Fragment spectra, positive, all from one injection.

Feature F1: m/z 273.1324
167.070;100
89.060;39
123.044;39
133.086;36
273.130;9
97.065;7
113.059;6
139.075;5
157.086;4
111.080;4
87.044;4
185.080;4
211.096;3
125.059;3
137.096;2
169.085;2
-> Tentative composition C13H21O6+. It comes off at 133 s.
Peaks: 89.060 C4H9O2+ loss of C9H12O4 | 97.065 C6H9O+ loss of C7H12O5 | 113.059 C6H9O2+ loss of C7H12O4 | 123.044 C7H7O2+ loss of C6H14O4 | 133.086 C6H13O3+ loss of C7H8O3 | 139.075 C8H11O2+ loss of C5H10O4 | 167.070 C9H11O3+ loss of C4H10O3 | 273.130 precursor

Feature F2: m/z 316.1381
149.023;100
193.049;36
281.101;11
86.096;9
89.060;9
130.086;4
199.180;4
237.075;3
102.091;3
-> Ion C14H22NO7+, likely [M+NH4]+ of C14H18O7; structure open. Class: Benzene and substituted derivatives. It comes off at 135 s.
Possible structures for C14H18O7 [M+NH4]+ (probability): 4-[2-[2-(2-hydroxyethoxy)ethoxy]ethoxycarbonyl]benzoic acid, O=C(O)c1ccc(C(=O)OCCOCCOCCO)cc1, p=0.08 | 2-[2-[2-(2-hydroxyethoxy)ethoxy]ethoxycarbonyl]benzoic acid, O=C(O)c1ccccc1C(=O)OCCOCCOCCO, p=0.07 | O=C(OCCO)c1ccccc1C(=O)OCCOCCO (in silico), p=0.04 | none of these, p=0.81
Peaks: 89.060 C4H9O2+ | 149.023 C8H5O3+ loss of C6H17NO4 | 281.101 C14H17O6+ loss of H2O + NH3

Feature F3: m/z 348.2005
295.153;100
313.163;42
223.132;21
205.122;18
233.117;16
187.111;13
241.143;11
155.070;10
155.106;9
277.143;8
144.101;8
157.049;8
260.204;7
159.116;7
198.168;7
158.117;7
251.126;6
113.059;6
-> Ion C16H30NO7+, likely [M+NH4]+ of C16H26O7; structure open. It comes off at 138 s.
Peaks: 113.059 C6H9O2+ | 155.070 C8H11O3+ loss of C8H19NO4 | 155.106 C9H15O2+ loss of C7H15NO5 | 157.049 C7H9O4+ loss of C9H21NO3 | 158.117 C8H16NO2+ loss of C8H14O5 | 159.116 C12H15+ loss of C4H15NO7 | 187.111 C13H15O+ loss of C3H15NO6 | 205.122 C13H17O2+ loss of C3H13NO5 | 223.132 C13H19O3+ loss of C3H11NO4 | 233.117 C14H17O3+ loss of C2H13NO4 | 241.143 C13H21O4+ loss of C3H9NO3 | 251.126 C14H19O4+ loss of C2H11NO3 | 277.143 C16H21O4+ loss of H9NO3 | 295.153 C16H23O5+ loss of 2 H2O + NH3 | 313.163 C16H25O6+ loss of H2O + NH3

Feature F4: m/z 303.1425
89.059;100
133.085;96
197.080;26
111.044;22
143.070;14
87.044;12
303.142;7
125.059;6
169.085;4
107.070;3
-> Tentative composition C14H23O7+. It comes off at 140 s.
Peaks: 87.044 C4H7O2+ | 89.059 C4H9O2+ | 111.044 C6H7O2+ loss of C8H16O5 | 125.059 C7H9O2+ loss of C7H14O5 | 133.085 C6H13O3+ loss of C8H10O4 | 143.070 C7H11O3+ loss of C7H12O4 | 197.080 C10H13O4+ loss of C4H10O3 | 303.142 precursor

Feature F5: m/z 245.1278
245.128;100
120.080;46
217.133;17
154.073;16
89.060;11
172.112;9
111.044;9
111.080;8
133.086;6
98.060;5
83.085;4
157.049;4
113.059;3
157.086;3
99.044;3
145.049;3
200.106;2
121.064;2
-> Ion C14H17N2O2+, likely [M+H]+ of C14H16N2O2; structure open. Class: Carboxylic acids and derivatives. It comes off at 132 s.
Possible structures for C14H16N2O2 [M+H]+ (probability): cyclo(L-Phe-D-Pro), O=C1NC(Cc2ccccc2)C(=O)N2CCCC12, p=0.45 | CC1CC2C(=O)NC(Cc3ccccc3)C(=O)N12 (in silico), p=0.03 | none of these, p=0.52
Peaks: 83.085 C6H11+ loss of C8H6N2O2 | 98.060 C5H8NO+ loss of C9H9NO | 99.044 C5H7O2+ loss of C9H10N2 | 111.044 C6H7O2+ loss of C8H10N2 | 111.080 C7H11O+ loss of C7H6N2O | 113.059 C6H9O2+ loss of C8H8N2 | 120.080 C8H10N+ loss of C6H7NO2 | 121.064 C8H9O+ loss of C6H8N2O | 154.073 C7H10N2O2+• | 172.112 C12H14N+ loss of C2H3NO2 | 200.106 C13H14NO+ loss of CH3NO | 217.133 C13H17N2O+ loss of CO | 245.128 precursor

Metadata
Source: Homo sapiens
MS platform: Q Exactive
Clinical group: no disease reported
Method: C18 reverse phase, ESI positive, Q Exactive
Material: tooth powder
Extract: methanol-water (1:1)
Title: phase2 1000 teeth
Accession: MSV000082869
